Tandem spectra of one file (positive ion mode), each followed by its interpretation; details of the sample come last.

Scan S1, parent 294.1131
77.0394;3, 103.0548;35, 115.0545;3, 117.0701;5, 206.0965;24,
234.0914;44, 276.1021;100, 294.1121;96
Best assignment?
oxaprozin, C18H15NO3, [M+H]+, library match (level 2). SMILES O=C(O)CCc1nc(-c2ccccc2)c(-c2ccccc2)o1 Regioisomers cannot be ruled out by MS2. Compound class: Organoheterocyclic compounds / Azoles. Retention 24 s.
Assigned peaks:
103.0548 C8H7+
117.0701 C9H9+
206.0965 C15H12N+ (loss of C3H4O3)
234.0914 C16H12NO+ from *Cc1nc(-c2ccccc2)c(-c2ccccc2)o1
276.1021 C18H14NO2+ (loss of H2O)
294.1121 precursor

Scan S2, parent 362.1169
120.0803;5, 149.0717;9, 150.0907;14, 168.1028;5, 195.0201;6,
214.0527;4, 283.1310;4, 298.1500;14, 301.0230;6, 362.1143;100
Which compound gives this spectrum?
Best structure, with high confidence: Omeprazole sulfone, COc1ccc2nc(S(=O)(=O)Cc3ncc(C)c(OC)c3C)[nH]c2c1 (C17H19N3O4S, [M+H]+). Confidence 0.91. Retention 28 s.
Assigned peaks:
120.0803 C8H10N+
149.0717 C8H9N2O+ from *c1nc2ccc(OC)cc2[nH]1
150.0907 C9H12NO+ from *Cc1ncc(C)c(OC)c1C
168.1028 C9H14NO2+
214.0527 C9H12NO3S+ from *S(=O)(=O)Cc1ncc(C)c(OC)c1C
283.1310 C16H17N3O2+•
362.1143 precursor
Candidates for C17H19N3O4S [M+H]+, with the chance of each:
0.91 Omeprazole sulfone, COc1ccc2nc(S(=O)(=O)Cc3ncc(C)c(OC)c3C)[nH]c2c1
0.09 not listed

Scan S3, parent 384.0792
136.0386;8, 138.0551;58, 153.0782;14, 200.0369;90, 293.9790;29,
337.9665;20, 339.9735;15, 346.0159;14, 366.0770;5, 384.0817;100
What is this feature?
[M+H]+ of C16H15F2N3O4S. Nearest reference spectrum Pantoprazole, O=S(Cc1nccc(OC)c1OC)c1nc2ccc(OC(F)F)cc2[nH]1; the fit is partial, so an isomer is as likely. Class: Organoheterocyclic compounds > Benzimidazoles. Retention 28 s.
Assigned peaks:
136.0386 C7H6NO2+
138.0551 C7H8NO2+
153.0782 C8H11NO2+•
384.0817 precursor

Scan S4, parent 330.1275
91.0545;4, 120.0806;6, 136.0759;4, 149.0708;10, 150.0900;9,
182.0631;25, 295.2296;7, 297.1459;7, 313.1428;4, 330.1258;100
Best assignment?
Best structure, with high confidence: Ufiprazole, COc1ccc2nc(SCc3ncc(C)c(OC)c3C)[nH]c2c1 (C17H19N3O2S, [M+H]+). Likely class: Benzimidazoles. Confidence 0.92. Retention 29 s.
Assigned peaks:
91.0545 C7H7+
120.0806 C8H10N+
136.0759 C8H10NO+ from *c1ncc(C)c(OC)c1C
149.0708 C8H9N2O+ from *c1nc2ccc(OC)cc2[nH]1
182.0631 C9H12NOS+ from *SCc1ncc(C)c(OC)c1C
297.1459 C17H19N3O2+•
330.1258 precursor
Candidates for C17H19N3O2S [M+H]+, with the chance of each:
0.92 Ufiprazole, COc1ccc2nc(SCc3ncc(C)c(OC)c3C)[nH]c2c1
0.08 not listed

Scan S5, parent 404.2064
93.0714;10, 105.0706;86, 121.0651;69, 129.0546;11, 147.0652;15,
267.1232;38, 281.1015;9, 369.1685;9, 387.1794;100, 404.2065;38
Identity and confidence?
Ion C22H30NO6+, likely [M+NH4]+ of C22H26O6; structure open. Confidence 0.99. Retention 30 s.
Assigned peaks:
105.0706 C8H9+
121.0651 C8H9O+
129.0546 C6H9O3+
147.0652 C6H11O4+
267.1232 C14H19O5+
281.1015 C14H17O6+
369.1685 C22H25O5+ (loss of H2O + NH3)
387.1794 C22H27O6+ (loss of NH3)
404.2065 precursor
Candidates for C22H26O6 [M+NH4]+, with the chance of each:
0.47 Cc1ccc(C2OC3COC(c4ccc(C)cc4)OC3C(C(O)CO)O2)cc1
0.06 Cc1cccc(C2OC3COC(c4cccc(C)c4)OC3C(C(O)CO)O2)c1
0.05 Cc1ccccc1C1OC2COC(c3ccccc3C)OC2C(C(O)CO)O1
0.04 Cc1ccc(C2OCC(C3OC(c4ccc(C)cc4)OC3C(O)CO)O2)cc1
0.38 not listed

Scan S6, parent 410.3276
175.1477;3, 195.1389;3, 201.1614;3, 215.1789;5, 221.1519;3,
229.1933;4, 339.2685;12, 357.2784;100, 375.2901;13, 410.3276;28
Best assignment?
[M+NH4]+ of C24H40O4: ChenoDeoxyCholic acid, CC(CCC(=O)O)C1CCC2C3C(O)CC4CC(O)CCC4(C)C3CCC12C, or an isomer much like it. Likely class: Steroids and steroid derivatives. Confidence 0.94. Retention 37 s.
Assigned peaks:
215.1789 C16H23+
339.2685 C24H35O+ (loss of H9NO3)
357.2784 C24H37O2+ (loss of 2 H2O + NH3)
375.2901 C24H39O3+ (loss of H2O + NH3)
410.3276 precursor
Candidates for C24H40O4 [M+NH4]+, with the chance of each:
0.30 Deoxycholic acid, CC(CCC(=O)O)C1CCC2C3CCC4CC(O)CCC4(C)C3CC(O)C12C
0.11 ChenoDeoxyCholic acid, CC(CCC(=O)O)C1CCC2C3C(O)CC4CC(O)CCC4(C)C3CCC12C
0.09 Hyodeoxycholic acid, CC(CCC(=O)O)C1CCC2C3CC(O)C4CC(O)CCC4(C)C3CCC12C
0.05 11beta,12beta-Dihydroxy-5beta-cholan-24-oic Acid, CC(CCC(=O)O)C1CCC2C3CCC4CCCCC4(C)C3C(O)C(O)C12C
0.05 CC(CCC(=O)O)C1CCC2C3CCC4CC(O)CCC4(C)C3C(O)CC12C
0.40 not listed

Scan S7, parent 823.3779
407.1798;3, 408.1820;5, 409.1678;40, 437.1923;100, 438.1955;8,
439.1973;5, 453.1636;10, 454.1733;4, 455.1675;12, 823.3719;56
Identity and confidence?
Unassigned. Retention 49 s.

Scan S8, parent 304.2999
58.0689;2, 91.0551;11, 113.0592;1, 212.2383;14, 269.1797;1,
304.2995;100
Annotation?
[M]+ of C21H38N: Benzododecinium, CCCCCCCCCCCC[N+](C)(C)Cc1ccccc1, or an isomer much like it. Likely class: Benzene and substituted derivatives. Confidence 0.97. Retention 50 s.
Assigned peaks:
91.0551 C7H7+
212.2383 C14H30N+ (loss of C7H8)
304.2995 precursor
Candidates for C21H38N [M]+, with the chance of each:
0.97 Benzododecinium, CCCCCCCCCCCC[N+](C)(C)Cc1ccccc1
0.03 not listed

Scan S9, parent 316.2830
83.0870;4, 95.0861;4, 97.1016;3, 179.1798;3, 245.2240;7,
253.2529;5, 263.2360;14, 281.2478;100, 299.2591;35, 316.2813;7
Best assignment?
Ion C18H38NO3+, likely [M+NH4]+ of C18H34O3; structure open. Confidence 0.98. Retention 55 s.
Assigned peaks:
253.2529 C17H33O+ (loss of CH5NO2)
263.2360 C18H31O+ (loss of 2 H2O + NH3)
281.2478 C18H33O2+ (loss of H2O + NH3)
299.2591 C18H35O3+ (loss of NH3)
316.2813 precursor
Candidates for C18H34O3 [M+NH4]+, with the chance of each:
0.19 10-Oxooctadecanoic acid, CCCCCCCCC(=O)CCCCCCCCC(=O)O
0.13 FA 18:1+1O, CCCCCCCCC1OC1CCCCCCCC(=O)O
0.10 9-Oxooctadecanoic acid, CCCCCCCCCC(=O)CCCCCCCC(=O)O
0.03 8-oxo-octadecanoic acid, CCCCCCCCCCC(=O)CCCCCCC(=O)O
0.03 12-Oxooctadecanoic acid, CCCCCCC(=O)CCCCCCCCCCC(=O)O
0.52 not listed

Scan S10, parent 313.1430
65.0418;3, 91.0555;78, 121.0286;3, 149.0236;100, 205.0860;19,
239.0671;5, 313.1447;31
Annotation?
[M+H]+ of C19H20O4: Benzyl butyl phthalate, CCCCOC(=O)c1ccccc1C(=O)OCc1ccccc1, or an isomer much like it. Likely class: Benzene and substituted derivatives. Confidence 0.96. Retention 60 s.
Assigned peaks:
149.0236 C8H5O3+
205.0860 C12H13O3+
313.1447 precursor
Candidates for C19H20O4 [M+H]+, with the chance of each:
0.42 Benzyl butyl phthalate, CCCCOC(=O)c1ccccc1C(=O)OCc1ccccc1
0.58 not listed

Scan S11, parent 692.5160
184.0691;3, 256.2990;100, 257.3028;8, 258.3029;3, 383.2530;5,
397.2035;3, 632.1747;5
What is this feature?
No annotation. Retention 62 s.

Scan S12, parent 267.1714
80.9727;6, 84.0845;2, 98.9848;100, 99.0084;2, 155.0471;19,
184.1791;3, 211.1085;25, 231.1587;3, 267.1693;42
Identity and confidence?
Best structure, with high confidence: Tributyl phosphate, CCCCOP(=O)(OCCCC)OCCCC (C12H27O4P, [M+H]+). Likely class: Organic phosphoric acids and derivatives. Confidence 0.92. Retention 66 s.
Assigned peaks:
80.9727 H2O3P+
98.9848 H4O4P+
155.0471 C4H12O4P+
211.1085 C8H20O4P+ from *OP(=O)(OCCCC)OCCCC
267.1693 precursor
Candidates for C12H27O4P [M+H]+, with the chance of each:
0.92 Tributyl phosphate, CCCCOP(=O)(OCCCC)OCCCC
0.08 not listed

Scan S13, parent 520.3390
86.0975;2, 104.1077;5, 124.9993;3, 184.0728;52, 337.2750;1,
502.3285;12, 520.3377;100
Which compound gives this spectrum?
[M+H]+ of LPC 18:2, C26H50NO7P (rule-based lipid annotation). Retention 71 s.
Assigned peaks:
104.1077 C5H14NO+
124.9993 C2H6O4P+
184.0728 C5H15NO4P+
502.3285 C26H49NO6P+ (loss of H2O)
520.3377 precursor

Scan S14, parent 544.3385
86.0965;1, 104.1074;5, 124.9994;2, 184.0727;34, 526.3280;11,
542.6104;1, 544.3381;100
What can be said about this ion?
[M+H]+ of LPC 20:4, C28H50NO7P (rule-based lipid annotation). Retention 71 s.
Assigned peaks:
104.1074 C5H14NO+
124.9994 C2H6O4P+
184.0727 C5H15NO4P+
526.3280 C28H49NO6P+ (loss of H2O)
544.3381 precursor

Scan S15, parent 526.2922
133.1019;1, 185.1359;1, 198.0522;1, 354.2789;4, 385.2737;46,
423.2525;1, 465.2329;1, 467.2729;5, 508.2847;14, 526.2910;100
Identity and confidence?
Lipid: LPE 22:6 (C27H44NO7P, [M+H]+). Retention 76 s.
Assigned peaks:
385.2737 C25H37O3+
508.2847 C27H43NO6P+ (loss of H2O)
526.2910 precursor

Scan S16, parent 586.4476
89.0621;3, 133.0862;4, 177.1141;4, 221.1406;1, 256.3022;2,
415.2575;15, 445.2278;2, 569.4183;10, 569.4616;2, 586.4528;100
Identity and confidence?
No confident match or formula. Retention 79 s.

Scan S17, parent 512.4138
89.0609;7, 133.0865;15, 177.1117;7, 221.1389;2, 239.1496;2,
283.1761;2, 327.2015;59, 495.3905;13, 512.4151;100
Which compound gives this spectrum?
Ion C26H58NO8+, likely [M+NH4]+ of C26H54O8; structure open. Likely class: Organooxygen compounds. Confidence 0.97. Retention 93 s.
Assigned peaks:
133.0865 C6H13O3+
177.1117 C8H17O4+
327.2015 C14H31O8+
495.3905 C26H55O8+ (loss of NH3)
512.4151 precursor
Candidates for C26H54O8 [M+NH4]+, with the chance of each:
0.18 Dodecylheptaglycol, CCCCCCCCCCCCOCCOCCOCCOCCOCCOCCOCCO
0.07 CCCCCCCCCCC(C)OCCOCCOCCOCCOCCOCCOCCO (in silico)
0.06 CCCCCCCC(CCCC)OCCOCCOCCOCCOCCOCCOCCO
0.69 not listed

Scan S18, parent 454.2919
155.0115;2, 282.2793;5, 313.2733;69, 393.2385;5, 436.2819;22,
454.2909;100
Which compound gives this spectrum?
lysophosphatidylethanolamine; LPE 16:0; C21H44NO7P; [M+H]+. The spectrum gives chain length, not branching or attachment site. Retention 98 s.
Assigned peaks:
282.2793 C18H36NO+
313.2733 C19H37O3+
393.2385 C19H38O6P+ (loss of C2H7NO)
436.2819 C21H43NO6P+ (loss of H2O)
454.2909 precursor

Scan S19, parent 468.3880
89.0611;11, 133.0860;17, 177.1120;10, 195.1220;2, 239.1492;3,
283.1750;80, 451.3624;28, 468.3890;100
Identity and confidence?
Ion C24H54NO7+, likely [M+NH4]+ of C24H50O7; structure open. Likely class: Organooxygen compounds. Confidence 0.98. Retention 99 s.
Assigned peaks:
283.1750 C12H27O7+
451.3624 C24H51O7+ (loss of NH3)
468.3890 precursor
Candidates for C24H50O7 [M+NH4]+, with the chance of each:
0.45 Hexaethylene glycol monododecyl ether, CCCCCCCCCCCCOCCOCCOCCOCCOCCOCCO
0.04 CCCCCCCCCCC(C)OCCOCCOCCOCCOCCOCCO (in silico)
0.03 CCCCCCCC(CCCC)OCCOCCOCCOCCOCCOCCO
0.48 not listed

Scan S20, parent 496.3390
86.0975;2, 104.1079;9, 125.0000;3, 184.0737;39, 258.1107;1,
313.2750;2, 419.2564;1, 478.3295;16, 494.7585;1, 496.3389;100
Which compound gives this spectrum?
Fragments are those of a lysophosphatidylcholine. Mass fits LPC 16:0, C24H50NO7P, as [M+H]+. The spectrum gives chain length, not branching or attachment site. Retention 101 s.
Assigned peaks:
104.1079 C5H14NO+
125.0000 C2H6O4P+
184.0737 C5H15NO4P+
313.2750 C19H37O3+
478.3295 C24H49NO6P+ (loss of H2O)
496.3389 precursor

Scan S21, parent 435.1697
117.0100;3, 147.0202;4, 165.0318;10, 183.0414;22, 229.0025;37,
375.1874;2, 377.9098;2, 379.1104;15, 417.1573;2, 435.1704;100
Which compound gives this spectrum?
Ion C19H33O7P2+, likely [M+H]+ of C19H32O7P2; structure open. Likely class: Benzene and substituted derivatives. Confidence 0.93. Retention 103 s.
Assigned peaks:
147.0202 C5H8O3P+
165.0318 C5H10O4P+
229.0025 C5H11O6P2+
417.1573 C19H31O6P2+ (loss of H2O)
435.1704 precursor
Candidates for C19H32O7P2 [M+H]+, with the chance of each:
0.20 CC(C)(C)c1ccc(OP2OCC(CO)(COP(O)O)CO2)c(C(C)(C)C)c1 (in silico)
0.80 not listed

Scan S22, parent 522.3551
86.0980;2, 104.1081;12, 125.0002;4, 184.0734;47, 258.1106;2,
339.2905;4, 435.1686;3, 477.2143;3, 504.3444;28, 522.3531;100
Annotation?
Fragments are those of a lysophosphatidylcholine. Mass fits LPC 18:1, C26H52NO7P, as [M+H]+. Retention 104 s.
Assigned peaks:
125.0002 C2H6O4P+
184.0734 C5H15NO4P+
258.1106 C8H21NO6P+
339.2905 C21H39O3+
504.3444 C26H51NO6P+ (loss of H2O)
522.3531 precursor

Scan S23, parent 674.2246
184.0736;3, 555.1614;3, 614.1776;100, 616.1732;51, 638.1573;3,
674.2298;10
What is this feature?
No confident match or formula. Retention 110 s.

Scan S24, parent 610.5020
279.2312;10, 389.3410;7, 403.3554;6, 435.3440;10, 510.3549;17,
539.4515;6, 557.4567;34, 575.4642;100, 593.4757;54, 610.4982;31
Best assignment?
Ion C36H68NO6+, likely [M+NH4]+ of C36H64O6; structure open. Confidence 0.96. Retention 113 s.
Assigned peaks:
279.2312 C18H31O2+
389.3410 C26H45O2+
403.3554 C27H47O2+
557.4567 C36H61O4+ (loss of 2 H2O + NH3)
575.4642 C36H63O5+ (loss of H2O + NH3)
593.4757 C36H65O6+ (loss of NH3)
610.4982 precursor

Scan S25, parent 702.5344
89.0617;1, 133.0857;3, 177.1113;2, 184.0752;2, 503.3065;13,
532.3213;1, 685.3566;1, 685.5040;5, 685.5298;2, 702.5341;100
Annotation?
Unassigned. Retention 115 s.

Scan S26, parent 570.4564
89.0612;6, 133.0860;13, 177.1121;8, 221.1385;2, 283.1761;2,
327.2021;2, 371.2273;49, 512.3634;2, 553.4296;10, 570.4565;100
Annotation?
Ion C29H64NO9+, likely [M+NH4]+ of C29H60O9; structure open. Confidence 0.96. Retention 120 s.
Assigned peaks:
133.0860 C6H13O3+
177.1121 C8H17O4+
327.2021 C14H31O8+
371.2273 C16H35O9+
553.4296 C29H61O9+ (loss of NH3)
570.4565 precursor
Candidates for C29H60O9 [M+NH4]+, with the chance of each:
0.23 CCCCCCCCCCCC(C)OCCOCCOCCOCCOCCOCCOCCOCCO
0.06 CCCCCCCCCCCCCOCCOCCOCCOCCOCCOCCOCCOCCO
0.03 CCCCCCC(CCCCCC)OCCOCCOCCOCCOCCOCCOCCOCCO (in silico)
0.68 not listed

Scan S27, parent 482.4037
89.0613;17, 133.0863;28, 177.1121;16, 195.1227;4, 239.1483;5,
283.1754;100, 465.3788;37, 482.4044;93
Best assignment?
Ion C25H56NO7+, likely [M+NH4]+ of C25H52O7; structure open. Likely class: Organooxygen compounds. Confidence 0.94. Retention 122 s.
Assigned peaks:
239.1483 C10H23O6+
283.1754 C12H27O7+
465.3788 C25H53O7+ (loss of NH3)
482.4044 precursor
Candidates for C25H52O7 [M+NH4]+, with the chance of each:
0.22 CCCCCCCCCCCCCOCCOCCOCCOCCOCCOCCO
0.10 CCCCCCCCCCCC(C)OCCOCCOCCOCCOCCOCCO (in silico)
0.68 not listed

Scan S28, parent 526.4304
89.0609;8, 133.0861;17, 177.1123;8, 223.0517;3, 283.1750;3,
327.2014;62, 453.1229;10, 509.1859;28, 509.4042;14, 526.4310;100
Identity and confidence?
Ion C27H60NO8+, likely [M+NH4]+ of C27H56O8; structure open. Likely class: Organooxygen compounds. Confidence 0.92. Retention 122 s.
Assigned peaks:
283.1750 C12H27O7+
327.2014 C14H31O8+
509.4042 C27H57O8+ (loss of NH3)
526.4310 precursor

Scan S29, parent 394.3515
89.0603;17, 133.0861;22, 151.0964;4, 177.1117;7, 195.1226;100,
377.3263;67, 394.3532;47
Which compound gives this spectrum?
Ion C21H48NO5+, likely [M+NH4]+ of C21H44O5; structure open. Likely class: Organooxygen compounds. Confidence 0.95. Retention 123 s.
Assigned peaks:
151.0964 C6H15O4+
195.1226 C8H19O5+
377.3263 C21H45O5+ (loss of NH3)
394.3532 precursor
Candidates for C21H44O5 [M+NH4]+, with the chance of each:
0.26 2-[2-[2-(2-tridecoxyethoxy)ethoxy]ethoxy]ethanol, CCCCCCCCCCCCCOCCOCCOCCOCCO
0.03 2-[2-[2-[2-(11-methyldodecoxy)ethoxy]ethoxy]ethoxy]ethanol, CC(C)CCCCCCCCCCOCCOCCOCCOCCO
0.71 not listed

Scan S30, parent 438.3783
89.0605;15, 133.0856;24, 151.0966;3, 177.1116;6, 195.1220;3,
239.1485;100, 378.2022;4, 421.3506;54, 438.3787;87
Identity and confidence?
Ion C23H52NO6+, likely [M+NH4]+ of C23H48O6; structure open. Likely class: Organooxygen compounds. Confidence 0.98. Retention 129 s.
Assigned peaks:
239.1485 C10H23O6+
421.3506 C23H49O6+ (loss of NH3)
438.3787 precursor
Candidates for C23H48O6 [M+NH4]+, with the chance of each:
0.20 2-[2-[2-[2-(2-tridecoxyethoxy)ethoxy]ethoxy]ethoxy]ethanol, CCCCCCCCCCCCCOCCOCCOCCOCCOCCO
0.08 CCCCCCCCCCCC(C)OCCOCCOCCOCCOCCO (in silico)
0.03 CC(C)CC(C)CCCC(C)CCOCCOCCOCCOCCOCCO
0.69 not listed

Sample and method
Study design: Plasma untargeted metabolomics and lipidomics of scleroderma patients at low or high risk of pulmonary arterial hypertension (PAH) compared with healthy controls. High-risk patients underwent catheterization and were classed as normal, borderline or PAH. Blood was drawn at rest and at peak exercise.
Run type: pooled QC
Method: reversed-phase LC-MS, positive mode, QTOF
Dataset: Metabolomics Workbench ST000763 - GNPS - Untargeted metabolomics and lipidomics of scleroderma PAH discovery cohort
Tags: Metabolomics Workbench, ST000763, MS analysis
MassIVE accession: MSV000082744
